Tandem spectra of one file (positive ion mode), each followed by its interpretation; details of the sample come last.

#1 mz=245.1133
245.1129 999 precursor
230.0897 156 C9H14N2O5+•
227.1017 14
209.0920 48 C10H13N2O3+
199.1076 20 C9H15N2O3+
197.0921 16 C9H13N2O3+
186.0999 242
184.0843 14
170.0809 8
163.0866 9
151.0866 14 C8H11N2O+
150.0787 17
137.0710 27 C7H9N2O+
Interpretation: Ion formula C10H17N2O5+; adduct and structure open. Likely class: Carboxylic acids and derivatives. It comes off at 0.6 min.

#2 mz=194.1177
194.1178 999 precursor
181.0721 7
177.0894 5
176.1409 7
176.1069 139 C11H14NO+
176.0715 13
165.0910 13 C10H13O2+
162.0912 19 C10H12NO+
151.0753 23 C9H11O2+
148.1121 48 C10H14N+
148.0757 8 C9H10NO+
136.1120 6 C9H14N+
135.0441 41 C8H7O2+
134.0965 15 C9H12N+
124.0506 7
121.0888 68
120.0809 10 C8H10N+
86.0970 11 C5H12N+
Interpretation: Ion formula C11H16NO2+; adduct and structure open. It comes off at 0.6 min.

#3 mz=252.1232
252.1250 802 precursor
234.1478 99
234.1126 732 C13H16NO3+
234.0787 90
220.0967 36
216.1038 113
206.1535 47
206.1168 97
206.0815 50 C11H12NO3+
192.1375 33
192.1019 451 C11H14NO2+
188.1068 62 C12H14NO+
178.0861 154 C10H12NO2+
174.0909 30
164.1434 71 C11H18N+
162.0921 33
160.0757 57 C10H10NO+
134.0964 31
132.1020 163 C6H14NO2+
104.1074 999 C5H14NO+
86.0969 42 C5H12N+
Interpretation: Ion C13H18NO4+, likely [M+H]+ of C13H17NO4; structure open. It comes off at 0.7 min.

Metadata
Source given for the study: environmental samples
Acquired on: Q Exactive
Preparation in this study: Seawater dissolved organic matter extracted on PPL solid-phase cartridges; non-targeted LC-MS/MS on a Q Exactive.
Extract: PPL solid-phase extraction
Material: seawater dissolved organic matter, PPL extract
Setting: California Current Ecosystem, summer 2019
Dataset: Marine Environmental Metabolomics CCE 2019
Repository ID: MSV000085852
